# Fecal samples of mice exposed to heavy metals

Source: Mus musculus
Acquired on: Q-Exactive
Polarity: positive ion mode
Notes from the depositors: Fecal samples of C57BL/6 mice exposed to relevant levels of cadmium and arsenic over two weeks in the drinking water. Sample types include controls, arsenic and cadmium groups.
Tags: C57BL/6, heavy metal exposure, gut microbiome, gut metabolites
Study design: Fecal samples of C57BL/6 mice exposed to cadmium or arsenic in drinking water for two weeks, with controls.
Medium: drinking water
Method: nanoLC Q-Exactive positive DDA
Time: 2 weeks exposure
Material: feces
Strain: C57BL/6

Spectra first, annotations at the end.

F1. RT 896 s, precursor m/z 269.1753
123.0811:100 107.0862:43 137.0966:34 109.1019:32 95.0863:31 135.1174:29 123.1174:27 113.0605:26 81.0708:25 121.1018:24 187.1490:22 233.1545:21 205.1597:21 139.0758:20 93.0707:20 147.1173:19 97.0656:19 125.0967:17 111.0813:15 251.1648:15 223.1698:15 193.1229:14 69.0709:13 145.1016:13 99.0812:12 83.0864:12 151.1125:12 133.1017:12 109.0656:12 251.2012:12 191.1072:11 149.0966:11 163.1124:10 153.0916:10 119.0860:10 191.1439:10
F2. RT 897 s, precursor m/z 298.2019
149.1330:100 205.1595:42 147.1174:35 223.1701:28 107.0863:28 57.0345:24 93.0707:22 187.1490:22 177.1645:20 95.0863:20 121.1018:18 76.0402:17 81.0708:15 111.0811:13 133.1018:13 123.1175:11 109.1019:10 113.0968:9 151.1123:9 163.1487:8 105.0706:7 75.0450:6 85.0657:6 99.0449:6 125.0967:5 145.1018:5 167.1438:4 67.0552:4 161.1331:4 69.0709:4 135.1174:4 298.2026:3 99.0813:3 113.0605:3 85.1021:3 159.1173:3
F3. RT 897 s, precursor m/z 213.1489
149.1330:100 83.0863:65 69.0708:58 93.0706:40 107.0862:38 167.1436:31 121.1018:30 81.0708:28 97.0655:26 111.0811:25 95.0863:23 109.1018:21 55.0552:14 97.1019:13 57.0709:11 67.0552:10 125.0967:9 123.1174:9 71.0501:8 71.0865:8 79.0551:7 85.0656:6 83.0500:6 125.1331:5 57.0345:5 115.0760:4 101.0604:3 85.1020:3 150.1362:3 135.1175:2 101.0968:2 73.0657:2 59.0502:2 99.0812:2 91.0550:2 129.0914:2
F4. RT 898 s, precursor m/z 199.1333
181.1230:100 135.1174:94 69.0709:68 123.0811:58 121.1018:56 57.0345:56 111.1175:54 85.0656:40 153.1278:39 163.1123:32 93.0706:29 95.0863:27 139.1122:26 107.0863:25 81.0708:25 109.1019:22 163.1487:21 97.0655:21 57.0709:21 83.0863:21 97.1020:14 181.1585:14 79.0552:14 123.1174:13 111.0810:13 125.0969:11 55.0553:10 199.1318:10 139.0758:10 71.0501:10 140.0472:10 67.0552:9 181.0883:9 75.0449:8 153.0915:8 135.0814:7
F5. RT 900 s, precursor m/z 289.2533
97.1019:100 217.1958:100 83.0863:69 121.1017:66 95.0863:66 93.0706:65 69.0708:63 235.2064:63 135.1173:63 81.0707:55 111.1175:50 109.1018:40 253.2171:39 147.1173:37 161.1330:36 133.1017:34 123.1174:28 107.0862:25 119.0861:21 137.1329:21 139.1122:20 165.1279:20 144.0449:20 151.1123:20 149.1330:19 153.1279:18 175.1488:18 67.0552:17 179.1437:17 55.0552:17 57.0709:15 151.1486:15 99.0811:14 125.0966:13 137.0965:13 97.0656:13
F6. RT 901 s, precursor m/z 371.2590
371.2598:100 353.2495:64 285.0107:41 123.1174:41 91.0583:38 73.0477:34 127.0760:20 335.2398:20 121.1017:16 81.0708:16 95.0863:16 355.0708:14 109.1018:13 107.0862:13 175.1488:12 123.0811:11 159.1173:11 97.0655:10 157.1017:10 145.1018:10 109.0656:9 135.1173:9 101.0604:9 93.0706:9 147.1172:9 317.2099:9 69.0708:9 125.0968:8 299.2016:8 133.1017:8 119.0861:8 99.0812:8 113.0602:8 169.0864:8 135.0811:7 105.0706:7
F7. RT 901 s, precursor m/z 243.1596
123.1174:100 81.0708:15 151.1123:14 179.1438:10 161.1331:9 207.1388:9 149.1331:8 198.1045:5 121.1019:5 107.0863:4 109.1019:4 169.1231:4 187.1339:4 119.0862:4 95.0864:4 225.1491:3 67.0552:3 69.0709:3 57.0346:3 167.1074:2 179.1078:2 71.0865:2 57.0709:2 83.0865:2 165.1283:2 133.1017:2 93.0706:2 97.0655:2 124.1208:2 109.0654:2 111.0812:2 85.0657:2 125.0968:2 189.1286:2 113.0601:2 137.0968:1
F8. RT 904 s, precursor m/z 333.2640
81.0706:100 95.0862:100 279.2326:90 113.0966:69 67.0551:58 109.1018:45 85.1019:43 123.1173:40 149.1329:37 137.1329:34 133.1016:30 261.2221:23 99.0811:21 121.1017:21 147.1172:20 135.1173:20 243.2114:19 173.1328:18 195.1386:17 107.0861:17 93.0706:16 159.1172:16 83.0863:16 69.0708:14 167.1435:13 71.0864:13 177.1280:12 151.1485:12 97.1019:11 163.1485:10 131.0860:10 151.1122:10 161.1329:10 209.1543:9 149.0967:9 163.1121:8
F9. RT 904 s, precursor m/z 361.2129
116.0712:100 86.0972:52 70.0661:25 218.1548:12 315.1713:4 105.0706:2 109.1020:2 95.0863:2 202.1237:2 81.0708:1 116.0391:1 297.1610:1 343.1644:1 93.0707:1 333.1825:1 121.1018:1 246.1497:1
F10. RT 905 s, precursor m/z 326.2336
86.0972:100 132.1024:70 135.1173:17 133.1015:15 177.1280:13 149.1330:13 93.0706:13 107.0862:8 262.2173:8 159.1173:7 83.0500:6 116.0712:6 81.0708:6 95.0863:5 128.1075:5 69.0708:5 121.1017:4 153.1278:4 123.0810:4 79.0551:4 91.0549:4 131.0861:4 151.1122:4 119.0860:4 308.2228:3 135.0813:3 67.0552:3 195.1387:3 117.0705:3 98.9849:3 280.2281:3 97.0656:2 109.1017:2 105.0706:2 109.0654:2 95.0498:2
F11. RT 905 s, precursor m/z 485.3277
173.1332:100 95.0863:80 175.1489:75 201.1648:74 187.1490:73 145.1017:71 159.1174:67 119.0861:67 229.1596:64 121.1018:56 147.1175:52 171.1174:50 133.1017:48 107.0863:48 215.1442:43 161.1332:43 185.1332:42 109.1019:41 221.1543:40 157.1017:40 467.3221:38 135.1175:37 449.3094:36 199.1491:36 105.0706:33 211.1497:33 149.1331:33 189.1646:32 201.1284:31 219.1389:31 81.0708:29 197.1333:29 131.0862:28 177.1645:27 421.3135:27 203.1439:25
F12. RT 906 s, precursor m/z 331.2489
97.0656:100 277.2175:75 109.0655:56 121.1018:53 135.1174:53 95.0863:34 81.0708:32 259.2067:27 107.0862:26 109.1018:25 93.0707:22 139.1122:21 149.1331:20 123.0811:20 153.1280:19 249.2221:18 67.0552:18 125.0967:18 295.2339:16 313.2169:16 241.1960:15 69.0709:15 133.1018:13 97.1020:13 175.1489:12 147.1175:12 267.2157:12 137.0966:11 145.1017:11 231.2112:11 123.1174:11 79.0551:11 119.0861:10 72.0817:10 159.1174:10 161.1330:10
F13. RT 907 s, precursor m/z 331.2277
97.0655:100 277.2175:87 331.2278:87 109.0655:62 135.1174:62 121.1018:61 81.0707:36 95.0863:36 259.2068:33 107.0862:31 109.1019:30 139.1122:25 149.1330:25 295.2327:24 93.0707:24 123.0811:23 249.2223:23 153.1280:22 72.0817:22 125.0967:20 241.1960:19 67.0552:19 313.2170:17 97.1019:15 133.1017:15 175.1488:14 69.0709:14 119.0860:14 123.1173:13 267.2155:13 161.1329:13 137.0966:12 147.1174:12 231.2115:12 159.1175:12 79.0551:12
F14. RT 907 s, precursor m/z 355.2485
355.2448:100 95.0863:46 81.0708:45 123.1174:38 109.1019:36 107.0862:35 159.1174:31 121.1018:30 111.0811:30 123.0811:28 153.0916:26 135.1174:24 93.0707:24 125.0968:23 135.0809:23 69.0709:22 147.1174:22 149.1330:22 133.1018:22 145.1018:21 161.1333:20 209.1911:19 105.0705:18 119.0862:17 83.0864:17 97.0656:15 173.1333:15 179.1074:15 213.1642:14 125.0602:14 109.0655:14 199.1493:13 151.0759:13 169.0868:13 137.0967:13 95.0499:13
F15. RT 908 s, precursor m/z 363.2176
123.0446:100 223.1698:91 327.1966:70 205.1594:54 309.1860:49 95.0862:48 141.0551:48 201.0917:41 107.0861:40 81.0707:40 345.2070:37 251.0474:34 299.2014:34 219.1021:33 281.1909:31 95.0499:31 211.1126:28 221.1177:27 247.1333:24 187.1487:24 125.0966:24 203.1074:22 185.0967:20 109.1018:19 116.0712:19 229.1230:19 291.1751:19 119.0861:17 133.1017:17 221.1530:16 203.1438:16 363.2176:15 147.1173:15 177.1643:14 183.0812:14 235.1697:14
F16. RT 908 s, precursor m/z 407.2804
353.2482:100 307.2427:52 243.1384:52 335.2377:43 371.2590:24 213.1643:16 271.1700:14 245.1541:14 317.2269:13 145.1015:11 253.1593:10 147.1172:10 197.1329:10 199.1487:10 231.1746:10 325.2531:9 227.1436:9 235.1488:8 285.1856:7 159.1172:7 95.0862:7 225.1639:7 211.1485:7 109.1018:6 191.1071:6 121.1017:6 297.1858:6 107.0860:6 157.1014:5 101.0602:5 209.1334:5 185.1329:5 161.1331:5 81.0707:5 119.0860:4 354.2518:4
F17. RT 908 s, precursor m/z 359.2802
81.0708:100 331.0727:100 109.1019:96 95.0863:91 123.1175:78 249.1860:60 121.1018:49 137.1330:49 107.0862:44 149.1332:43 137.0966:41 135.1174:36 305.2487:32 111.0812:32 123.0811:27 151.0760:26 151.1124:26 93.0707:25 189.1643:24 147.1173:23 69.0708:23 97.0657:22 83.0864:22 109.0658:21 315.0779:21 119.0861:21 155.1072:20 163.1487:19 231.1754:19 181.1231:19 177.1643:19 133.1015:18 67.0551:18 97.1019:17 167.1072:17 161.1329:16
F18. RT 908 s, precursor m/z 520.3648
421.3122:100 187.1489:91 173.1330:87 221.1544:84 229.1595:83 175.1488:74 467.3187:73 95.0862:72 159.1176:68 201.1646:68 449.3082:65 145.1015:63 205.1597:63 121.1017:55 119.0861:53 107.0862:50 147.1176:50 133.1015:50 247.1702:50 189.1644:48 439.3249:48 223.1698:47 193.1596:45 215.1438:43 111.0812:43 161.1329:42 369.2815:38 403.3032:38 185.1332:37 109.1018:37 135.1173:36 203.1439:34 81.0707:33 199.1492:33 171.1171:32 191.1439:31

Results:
F1 (269.1753): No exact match. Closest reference: Dihydroartemisinin, CC1CCC2C(C)C(O)OC3OC4(C)CCC1C32OO4 ([M+H-H2O]+ 267.1591), shifted by +2.0157 (+H2). That gives C15H25O4+. The scaffold is a hypothesis.
Peaks:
  251.1648 = C15H23O3+ (loss of H2O)
  233.1545 = C15H21O2+ (loss of 2 H2O)
  223.1698 = C14H23O2+ (loss of CH2O2)
  205.1597 = C14H21O+ (loss of CH2O2 + H2O)
  193.1229 = C12H17O2+ (loss of C3H8O2)
  191.1439 = C13H19O+ (loss of C2H6O3)
  191.1072 = C12H15O2+ (loss of C3H10O2)
  187.1490 = C14H19+ (loss of CH6O4)
  163.1124 = C11H15O+ (loss of C4H10O3)
  153.0916 = C9H13O2+ (loss of C6H12O2)
  151.1125 = C10H15O+ (loss of C5H10O3)
  149.0966 = C10H13O+ (loss of C5H12O3)
  147.1173 = C11H15+ (loss of C4H10O4)
  145.1016 = C11H13+ (loss of C4H12O4)
  137.0966 = C9H13O+ (loss of C6H12O3)
  135.1174 = C10H15+ (loss of C5H10O4)
  133.1017 = C10H13+ (loss of C5H12O4)
  125.0967 = C8H13O+ (loss of C7H12O3)
  123.1174 = C9H15+ (loss of C6H10O4)
  123.0811 = C8H11O+ (loss of C7H14O3)
  121.1018 = C9H13+ (loss of C6H12O4)
  119.0860 = C9H11+ (loss of C6H14O4)
  111.0813 = C7H11O+ (loss of C8H14O3)
  109.1019 = C8H13+ (loss of C7H12O4)
  109.0656 = C7H9O+ (loss of C8H16O3)
  107.0862 = C8H11+ (loss of C7H14O4)
  99.0812 = C6H11O+ (loss of C9H14O3)
  97.0656 = C6H9O+ (loss of C9H16O3)
  95.0863 = C7H11+ (loss of C8H14O4)
  93.0707 = C7H9+ (loss of C8H16O4)
  83.0864 = C6H11+ (loss of C9H14O4)
  81.0708 = C6H9+ (loss of C9H16O4)
  69.0709 = C5H9+
F2 (298.2019): The ion is C16H28NO4+.
Peaks:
  298.2026 = C16H28NO4+ precursor
  223.1701 = C14H23O2+ (loss of C2H5NO2)
  205.1595 = C14H21O+ (loss of C2H7NO3)
  187.1490 = C14H19+ (loss of C2H9NO4)
  177.1645 = C13H21+ (loss of C3H7NO4)
  167.1438 = C11H19O+ (loss of C5H9NO3)
  163.1487 = C12H19+ (loss of C4H9NO4)
  151.1123 = C10H15O+ (loss of C6H13NO3)
  149.1330 = C11H17+ (loss of C5H11NO4)
  147.1174 = C11H15+ (loss of C5H13NO4)
  145.1018 = C11H13+ (loss of C5H15NO4)
  133.1018 = C10H13+ (loss of C6H15NO4)
  125.0967 = C8H13O+ (loss of C8H15NO3)
  123.1175 = C9H15+ (loss of C7H13NO4)
  121.1018 = C9H13+ (loss of C7H15NO4)
  113.0968 = C7H13O+ (loss of C9H15NO3)
  111.0811 = C7H11O+ (loss of C9H17NO3)
  109.1019 = C8H13+ (loss of C8H15NO4)
  107.0863 = C8H11+ (loss of C8H17NO4)
  105.0706 = C8H9+ (loss of C8H19NO4)
  99.0449 = C5H7O2+ (loss of C11H21NO2)
  95.0863 = C7H11+
  93.0707 = C7H9+
  85.0657 = C5H9O+
  81.0708 = C6H9+
  76.0402 = C2H6NO2+
  75.0450 = C3H7O2+
  57.0345 = C3H5O+
F3 (213.1489): Dodecanedioic acid, C12H22O4, [M+H-H2O]+, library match (level 2). SMILES O=C(O)CCCCCCCCCCC(=O)O Shorthand FA 12:1;O2. Chain isomers are possible. (Fatty Acyls).
Peaks:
  167.1436 = C11H19O+ (loss of CH2O2)
  149.1330 = C11H17+ (loss of CH2O2 + H2O)
  135.1175 = C10H15+ (loss of C2H6O3)
  129.0914 = C7H13O2+ (loss of C5H8O)
  125.1331 = C9H17+ (loss of C3H4O3)
  125.0967 = C8H13O+ (loss of C4H8O2)
  123.1174 = C9H15+ (loss of C3H6O3)
  121.1018 = C9H13+ (loss of C3H8O3)
  115.0760 = C6H11O2+ (loss of C6H10O)
  111.0811 = C7H11O+ (loss of C5H10O2)
  109.1018 = C8H13+ (loss of C4H8O3)
  107.0862 = C8H11+ (loss of C4H10O3)
  101.0968 = C6H13O+ (loss of C6H8O2)
  101.0604 = C5H9O2+ (loss of C7H12O)
  99.0812 = C6H11O+ (loss of C6H10O2)
  97.1019 = C7H13+ (loss of C5H8O3)
  97.0655 = C6H9O+ (loss of C6H12O2)
  95.0863 = C7H11+ (loss of C5H10O3)
  93.0706 = C7H9+ (loss of C5H12O3)
  91.0550 = C7H7+ (loss of C5H14O3)
  85.1020 = C6H13+ (loss of C6H8O3)
  85.0656 = C5H9O+ (loss of C7H12O2)
  83.0863 = C6H11+ (loss of C6H10O3)
  83.0500 = C5H7O+ (loss of C7H14O2)
  81.0708 = C6H9+ (loss of C6H12O3)
  79.0551 = C6H7+ (loss of C6H14O3)
  73.0657 = C4H9O+ (loss of C8H12O2)
  71.0865 = C5H11+ (loss of C7H10O3)
  71.0501 = C4H7O+ (loss of C8H14O2)
  69.0708 = C5H9+ (loss of C7H12O3)
  67.0552 = C5H7+ (loss of C7H14O3)
  59.0502 = C3H7O+ (loss of C9H14O2)
  57.0709 = C4H9+ (loss of C8H12O3)
  57.0345 = C3H5O+ (loss of C9H16O2)
  55.0552 = C4H7+ (loss of C8H14O3)
F4 (199.1333): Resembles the [M+H-H2O]+ spectrum of 10-Hydroxydecanoic acid (O=C(O)CCCCCCCCCO, m/z 171.1380); the precursor differs by +CO. That gives C11H19O3+. The scaffold is a hypothesis.
Peaks:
  199.1318 = C11H19O3+ precursor
  181.1230 = C11H17O2+ (loss of H2O)
  163.1123 = C11H15O+ (loss of 2 H2O)
  153.1278 = C10H17O+ (loss of CH2O2)
  139.1122 = C9H15O+ (loss of C2H4O2)
  139.0758 = C8H11O2+ (loss of C3H8O)
  135.1174 = C10H15+ (loss of CH2O2 + H2O)
  135.0814 = C9H11O+ (loss of C2H8O2)
  123.0811 = C8H11O+ (loss of C3H8O2)
  111.1175 = C8H15+ (loss of C3H4O3)
  111.0810 = C7H11O+ (loss of C4H8O2)
  109.1019 = C8H13+ (loss of C3H6O3)
  107.0863 = C8H11+ (loss of C3H8O3)
  97.0655 = C6H9O+ (loss of C5H10O2)
  95.0863 = C7H11+ (loss of C4H8O3)
  93.0706 = C7H9+ (loss of C4H10O3)
  85.0656 = C5H9O+ (loss of C6H10O2)
  83.0863 = C6H11+ (loss of C5H8O3)
  81.0708 = C6H9+ (loss of C5H10O3)
  79.0552 = C6H7+ (loss of C5H12O3)
  71.0501 = C4H7O+ (loss of C7H12O2)
  69.0709 = C5H9+ (loss of C6H10O3)
  67.0552 = C5H7+ (loss of C6H12O3)
  57.0709 = C4H9+ (loss of C7H10O3)
  57.0345 = C3H5O+ (loss of C8H14O2)
  55.0553 = C4H7+ (loss of C7H12O3)
F5 (289.2533): The ion is C20H33O+.
Peaks:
  235.2064 = C16H27O+ (loss of C4H6)
  217.1958 = C16H25+ (loss of C4H8O)
  179.1437 = C12H19O+ (loss of C8H14)
  175.1488 = C13H19+ (loss of C7H14O)
  165.1279 = C11H17O+ (loss of C9H16)
  161.1330 = C12H17+ (loss of C8H16O)
  153.1279 = C10H17O+ (loss of C10H16)
  151.1486 = C11H19+ (loss of C9H14O)
  151.1123 = C10H15O+ (loss of C10H18)
  149.1330 = C11H17+ (loss of C9H16O)
  147.1173 = C11H15+ (loss of C9H18O)
  139.1122 = C9H15O+ (loss of C11H18)
  137.1329 = C10H17+ (loss of C10H16O)
  137.0965 = C9H13O+ (loss of C11H20)
  135.1173 = C10H15+ (loss of C10H18O)
  133.1017 = C10H13+ (loss of C10H20O)
  125.0966 = C8H13O+ (loss of C12H20)
  123.1174 = C9H15+ (loss of C11H18O)
  121.1017 = C9H13+ (loss of C11H20O)
  119.0861 = C9H11+ (loss of C11H22O)
  111.1175 = C8H15+ (loss of C12H18O)
  109.1018 = C8H13+ (loss of C12H20O)
  107.0862 = C8H11+ (loss of C12H22O)
  99.0811 = C6H11O+ (loss of C14H22)
  97.1019 = C7H13+ (loss of C13H20O)
  97.0656 = C6H9O+ (loss of C14H24)
  95.0863 = C7H11+ (loss of C13H22O)
  93.0706 = C7H9+ (loss of C13H24O)
  83.0863 = C6H11+
  81.0707 = C6H9+
  69.0708 = C5H9+
  67.0552 = C5H7+
  57.0709 = C4H9+
  55.0552 = C4H7+
F6 (371.2590): The ion is C24H35O3+.
Peaks:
  371.2598 = C24H35O3+ precursor
  353.2495 = C24H33O2+ (loss of H2O)
  335.2398 = C24H31O+ (loss of 2 H2O)
  299.2016 = C20H27O2+ (loss of C4H8O)
  175.1488 = C13H19+ (loss of C11H16O3)
  169.0864 = C9H13O3+
  159.1173 = C12H15+
  157.1017 = C12H13+
  147.1172 = C11H15+
  145.1018 = C11H13+
  135.1173 = C10H15+
  135.0811 = C9H11O+
  133.1017 = C10H13+
  127.0760 = C7H11O2+
  125.0968 = C8H13O+
  123.1174 = C9H15+
  123.0811 = C8H11O+
  121.1017 = C9H13+
  119.0861 = C9H11+
  113.0602 = C6H9O2+
  109.1018 = C8H13+
  109.0656 = C7H9O+
  107.0862 = C8H11+
  105.0706 = C8H9+
  101.0604 = C5H9O2+
  99.0812 = C6H11O+
  97.0655 = C6H9O+
  95.0863 = C7H11+
  93.0706 = C7H9+
  81.0708 = C6H9+
  69.0708 = C5H9+
F7 (243.1596): C13H23O4+; most likely C13H22O4 as [M+H]+. No structure assigned.
Peaks:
  207.1388 = C13H19O2+ (loss of 2 H2O)
  179.1438 = C12H19O+ (loss of CH2O2 + H2O)
  161.1331 = C12H17+ (loss of CH6O4)
  151.1123 = C10H15O+ (loss of C3H8O3)
  149.1331 = C11H17+ (loss of C2H6O4)
  123.1174 = C9H15+ (loss of C4H8O4)
  121.1019 = C9H13+ (loss of C4H10O4)
  109.1019 = C8H13+ (loss of C5H10O4)
  107.0863 = C8H11+ (loss of C5H12O4)
  81.0708 = C6H9+ (loss of C7H14O4)
F8 (333.2640): C18H37O5+; most likely C18H36O5 as [M+H]+. No structure assigned. Likely class: Fatty Acyls.
Peaks:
  279.2326 = C18H31O2+ (loss of 3 H2O)
  261.2221 = C18H29O+ (loss of H8O4)
  243.2114 = C18H27+ (loss of H10O5)
  177.1280 = C12H17O+ (loss of C6H20O4)
  173.1328 = C13H17+ (loss of C5H20O5)
  167.1435 = C11H19O+ (loss of C7H18O4)
  163.1485 = C12H19+ (loss of C6H18O5)
  163.1121 = C11H15O+ (loss of C7H22O4)
  161.1329 = C12H17+ (loss of C6H20O5)
  159.1172 = C12H15+ (loss of C6H22O5)
  151.1485 = C11H19+ (loss of C7H18O5)
  151.1122 = C10H15O+ (loss of C8H22O4)
  149.1329 = C11H17+ (loss of C7H20O5)
  149.0967 = C10H13O+ (loss of C8H24O4)
  147.1172 = C11H15+ (loss of C7H22O5)
  137.1329 = C10H17+ (loss of C8H20O5)
  135.1173 = C10H15+ (loss of C8H22O5)
  133.1016 = C10H13+
  131.0860 = C10H11+
  123.1173 = C9H15+
  121.1017 = C9H13+
  113.0966 = C7H13O+
  109.1018 = C8H13+
  107.0861 = C8H11+
  99.0811 = C6H11O+
  97.1019 = C7H13+
  95.0862 = C7H11+
  93.0706 = C7H9+
  85.1019 = C6H13+
  83.0863 = C6H11+
  81.0706 = C6H9+
  71.0864 = C5H11+
  69.0708 = C5H9+
  67.0551 = C5H7+
Chance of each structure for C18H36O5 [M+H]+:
  CCCCCC(O)C(O)CC(O)CCCCCCCCC(=O)O (in silico) (0.05)
  9,10,13-trihydroxystearic acid, CCCCCC(O)CCC(O)C(O)CCCCCCCC(=O)O (0.04)
  9,12,13-trihydroxyoctadecanoic acid, CCCCCC(O)C(O)CCC(O)CCCCCCCC(=O)O (in silico) (0.03)
  not listed (0.88)
F9 (361.2129): C20H29N2O4+; most likely C20H28N2O4 as [M+H]+. No structure assigned. Likely class: Carboxylic acids and derivatives.
Peaks:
  218.1548 = C14H20NO+ (loss of C6H9NO3)
  116.0712 = C5H10NO2+
  86.0972 = C5H12N+
  70.0661 = C4H8N+
F10 (326.2336): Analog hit: JA-L-Ile | CCC=CCC1C(=O)CCC1CC(=O)NC(C(=O)O)C(C)CC | [M+H]+ | delta +2.0157 | +H2. That gives C18H31NO4 ([M+H]+). The scaffold is a hypothesis.
Peaks:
  308.2228 = C18H30NO3+ (loss of H2O)
  280.2281 = C17H30NO2+ (loss of CH2O2)
  262.2173 = C17H28NO+ (loss of CH2O2 + H2O)
  195.1387 = C12H19O2+ (loss of C6H13NO2)
  177.1280 = C12H17O+ (loss of C6H15NO3)
  153.1278 = C10H17O+ (loss of C8H15NO3)
  151.1122 = C10H15O+ (loss of C8H17NO3)
  149.1330 = C11H17+ (loss of C7H15NO4)
  135.1173 = C10H15+ (loss of C8H17NO4)
  133.1015 = C10H13+ (loss of C8H19NO4)
  132.1024 = C6H14NO2+ (loss of C12H18O2)
  131.0861 = C10H11+ (loss of C8H21NO4)
  128.1075 = C7H14NO+ (loss of C11H18O3)
  123.0810 = C8H11O+
  121.1017 = C9H13+
  119.0860 = C9H11+
  109.1017 = C8H13+
  109.0654 = C7H9O+
  107.0862 = C8H11+
  105.0706 = C8H9+
  97.0656 = C6H9O+
  95.0863 = C7H11+
  95.0498 = C6H7O+
  93.0706 = C7H9+
  91.0549 = C7H7+
  86.0972 = C5H12N+
  83.0500 = C5H7O+
  81.0708 = C6H9+
  79.0551 = C6H7+
  69.0708 = C5H9+
  67.0552 = C5H7+
F11 (485.3277): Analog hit: Asiatic Acid | CC1CCC2(C(=O)O)CCC3(C)C(=CCC4C5(C)CC(O)C(O)C(C)(CO)C5CCC43C)C2C1C | [M+H-H2O]+ | delta +13.9793 | +O -H2. That gives C30H45O5+. Likely change: CH2 oxidized to a carbonyl. Treat the relationship as a lead only.
Peaks:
  449.3094 = C30H41O3+ (loss of 2 H2O)
  421.3135 = C29H41O2+ (loss of CH2O2 + H2O)
  229.1596 = C16H21O+
  219.1389 = C14H19O2+
  215.1442 = C15H19O+
  203.1439 = C14H19O+
  201.1648 = C15H21+
  201.1284 = C14H17O+
  199.1491 = C15H19+
  189.1646 = C14H21+
  187.1490 = C14H19+
  177.1645 = C13H21+
  175.1489 = C13H19+
  173.1332 = C13H17+
  171.1174 = C13H15+
  161.1332 = C12H17+
  159.1174 = C12H15+
  157.1017 = C12H13+
  149.1331 = C11H17+
  147.1175 = C11H15+
  145.1017 = C11H13+
  135.1175 = C10H15+
  133.1017 = C10H13+
  131.0862 = C10H11+
  121.1018 = C9H13+
  119.0861 = C9H11+
  109.1019 = C8H13+
  107.0863 = C8H11+
  105.0706 = C8H9+
  95.0863 = C7H11+
  81.0708 = C6H9+
F12 (331.2489): C18H35O5+; most likely C18H34O5 as [M+H]+. No structure assigned.
Peaks:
  277.2175 = C18H29O2+ (loss of 3 H2O)
  259.2067 = C18H27O+ (loss of H8O4)
  249.2221 = C17H29O+ (loss of CH6O4)
  241.1960 = C18H25+ (loss of H10O5)
  231.2112 = C17H27+ (loss of CH8O5)
  175.1489 = C13H19+ (loss of C5H16O5)
  161.1330 = C12H17+ (loss of C6H18O5)
  159.1174 = C12H15+ (loss of C6H20O5)
  153.1280 = C10H17O+ (loss of C8H18O4)
  149.1331 = C11H17+ (loss of C7H18O5)
  147.1175 = C11H15+ (loss of C7H20O5)
  145.1017 = C11H13+ (loss of C7H22O5)
  139.1122 = C9H15O+ (loss of C9H20O4)
  137.0966 = C9H13O+ (loss of C9H22O4)
  135.1174 = C10H15+ (loss of C8H20O5)
  133.1018 = C10H13+ (loss of C8H22O5)
  125.0967 = C8H13O+
  123.1174 = C9H15+
  123.0811 = C8H11O+
  121.1018 = C9H13+
  119.0861 = C9H11+
  109.1018 = C8H13+
  109.0655 = C7H9O+
  107.0862 = C8H11+
  97.1020 = C7H13+
  97.0656 = C6H9O+
  95.0863 = C7H11+
  93.0707 = C7H9+
  81.0708 = C6H9+
  79.0551 = C6H7+
  69.0709 = C5H9+
  67.0552 = C5H7+
F13 (331.2277): The ion is C21H31O3+.
Peaks:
  331.2278 = C21H31O3+ precursor
  313.2170 = C21H29O2+ (loss of H2O)
  277.2175 = C18H29O2+ (loss of C3H2O)
  259.2068 = C18H27O+ (loss of C3H4O2)
  249.2223 = C17H29O+ (loss of C4H2O2)
  241.1960 = C18H25+ (loss of C3H6O3)
  231.2115 = C17H27+ (loss of C4H4O3)
  175.1488 = C13H19+ (loss of C8H12O3)
  161.1329 = C12H17+ (loss of C9H14O3)
  159.1175 = C12H15+ (loss of C9H16O3)
  153.1280 = C10H17O+ (loss of C11H14O2)
  149.1330 = C11H17+ (loss of C10H14O3)
  147.1174 = C11H15+ (loss of C10H16O3)
  139.1122 = C9H15O+ (loss of C12H16O2)
  137.0966 = C9H13O+ (loss of C12H18O2)
  135.1174 = C10H15+ (loss of C11H16O3)
  133.1017 = C10H13+ (loss of C11H18O3)
  125.0967 = C8H13O+
  123.1173 = C9H15+
  123.0811 = C8H11O+
  121.1018 = C9H13+
  119.0860 = C9H11+
  109.1019 = C8H13+
  109.0655 = C7H9O+
  107.0862 = C8H11+
  97.1019 = C7H13+
  97.0655 = C6H9O+
  95.0863 = C7H11+
  93.0707 = C7H9+
  81.0707 = C6H9+
  79.0551 = C6H7+
  69.0709 = C5H9+
  67.0552 = C5H7+
F14 (355.2485): Not annotated.
F15 (363.2176): Formula only (level 4): C21H30O5, [M+H]+.
Peaks:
  363.2176 = C21H31O5+ precursor
  345.2070 = C21H29O4+ (loss of H2O)
  327.1966 = C21H27O3+ (loss of 2 H2O)
  309.1860 = C21H25O2+ (loss of 3 H2O)
  299.2014 = C20H27O2+ (loss of CH2O2 + H2O)
  291.1751 = C21H23O+ (loss of H8O4)
  281.1909 = C20H25O+ (loss of CH6O4)
  247.1333 = C15H19O3+ (loss of C6H12O2)
  235.1697 = C15H23O2+ (loss of C6H8O3)
  229.1230 = C15H17O2+ (loss of C6H14O3)
  223.1698 = C14H23O2+ (loss of C7H8O3)
  221.1177 = C13H17O3+ (loss of C8H14O2)
  219.1021 = C13H15O3+ (loss of C8H16O2)
  205.1594 = C14H21O+ (loss of C7H10O4)
  203.1438 = C14H19O+ (loss of C7H12O4)
  203.1074 = C13H15O2+ (loss of C8H16O3)
  201.0917 = C13H13O2+ (loss of C8H18O3)
  187.1487 = C14H19+ (loss of C7H12O5)
  185.0967 = C13H13O+ (loss of C8H18O4)
  183.0812 = C13H11O+ (loss of C8H20O4)
  177.1643 = C13H21+ (loss of C8H10O5)
  147.1173 = C11H15+
  141.0551 = C7H9O3+
  133.1017 = C10H13+
  125.0966 = C8H13O+
  123.0446 = C7H7O2+
  119.0861 = C9H11+
  109.1018 = C8H13+
  107.0861 = C8H11+
  95.0862 = C7H11+
  95.0499 = C6H7O+
  81.0707 = C6H9+
F16 (407.2804): C24H38O5, seen as [M+H]+. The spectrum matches 3-alpha-7-beta-12-keto, CC(CCC(=O)O)C1CCC2C3C(O)CC4CC(O)CCC4(C)C3CC(=O)C12C (MSI level 2). Belongs to Lipids and lipid-like molecules / Steroids and steroid derivatives.
Peaks:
  371.2590 = C24H35O3+ (loss of 2 H2O)
  353.2482 = C24H33O2+ (loss of 3 H2O)
  335.2377 = C24H31O+ (loss of H8O4)
  325.2531 = C23H33O+ (loss of CH6O4)
  317.2269 = C24H29+ (loss of H10O5)
  307.2427 = C23H31+ (loss of CH8O5)
  245.1541 = C16H21O2+ (loss of C8H18O3)
  231.1746 = C16H23O+ (loss of C8H16O4)
  213.1643 = C16H21+ (loss of C8H18O5)
  211.1485 = C16H19+ (loss of C8H20O5)
  209.1334 = C16H17+ (loss of C8H22O5)
  199.1487 = C15H19+
  197.1329 = C15H17+
  191.1071 = C12H15O2+
  185.1329 = C14H17+
  161.1331 = C12H17+
  159.1172 = C12H15+
  157.1014 = C12H13+
  147.1172 = C11H15+
  145.1015 = C11H13+
  121.1017 = C9H13+
  119.0860 = C9H11+
  109.1018 = C8H13+
  107.0860 = C8H11+
  95.0862 = C7H11+
  81.0707 = C6H9+
F17 (359.2802): C20H39O5+; most likely C20H38O5 as [M+H]+. No structure assigned.
Peaks:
  305.2487 = C20H33O2+ (loss of 3 H2O)
  189.1643 = C14H21+ (loss of C6H18O5)
  181.1231 = C11H17O2+ (loss of C9H22O3)
  177.1643 = C13H21+ (loss of C7H18O5)
  167.1072 = C10H15O2+ (loss of C10H24O3)
  163.1487 = C12H19+ (loss of C8H20O5)
  161.1329 = C12H17+ (loss of C8H22O5)
  155.1072 = C9H15O2+
  151.1124 = C10H15O+
  151.0760 = C9H11O2+
  149.1332 = C11H17+
  147.1173 = C11H15+
  137.1330 = C10H17+
  137.0966 = C9H13O+
  135.1174 = C10H15+
  133.1015 = C10H13+
  123.1175 = C9H15+
  123.0811 = C8H11O+
  121.1018 = C9H13+
  119.0861 = C9H11+
  111.0812 = C7H11O+
  109.1019 = C8H13+
  109.0658 = C7H9O+
  107.0862 = C8H11+
  97.1019 = C7H13+
  97.0657 = C6H9O+
  95.0863 = C7H11+
  93.0707 = C7H9+
  83.0864 = C6H11+
  81.0708 = C6H9+
  69.0708 = C5H9+
  67.0551 = C5H7+
F18 (520.3648): C30H50NO6+; most likely C30H46O6 as [M+NH4]+. No structure assigned. Likely class: Prenol lipids.
Peaks:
  467.3187 = C30H43O4+ (loss of 2 H2O + NH3)
  449.3082 = C30H41O3+ (loss of H9NO3)
  439.3249 = C29H43O3+ (loss of CH7NO3)
  421.3122 = C29H41O2+ (loss of CH9NO4)
  403.3032 = C29H39O+ (loss of CH11NO5)
  369.2815 = C25H37O2+ (loss of C5H13NO4)
  247.1702 = C16H23O2+
  229.1595 = C16H21O+
  223.1698 = C14H23O2+
  221.1544 = C14H21O2+
  215.1438 = C15H19O+
  205.1597 = C14H21O+
  203.1439 = C14H19O+
  201.1646 = C15H21+
  199.1492 = C15H19+
  193.1596 = C13H21O+
  191.1439 = C13H19O+
  189.1644 = C14H21+
  187.1489 = C14H19+
  185.1332 = C14H17+
  175.1488 = C13H19+
  173.1330 = C13H17+
  171.1171 = C13H15+
  161.1329 = C12H17+
  159.1176 = C12H15+
  147.1176 = C11H15+
  145.1015 = C11H13+
  135.1173 = C10H15+
  133.1015 = C10H13+
  121.1017 = C9H13+
  119.0861 = C9H11+
  111.0812 = C7H11O+
  109.1018 = C8H13+
  107.0862 = C8H11+
  95.0862 = C7H11+
  81.0707 = C6H9+
Chance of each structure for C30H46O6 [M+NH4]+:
  ilexgeninA, CC1CCC2(C(=O)O)CCC3(C)C(=CCC4C5(C)CCC(O)C(C)(C(=O)O)C5CCC43C)C2C1(C)O (0.11)
  1-Hydroxy-2-oxopomolic acid, CC1CCC2(C(=O)O)CCC3(C)C(=CCC4C5(C)C(O)C(=O)C(O)C(C)(C)C5CCC43C)C2C1(C)O (0.07)
  not listed (0.82)
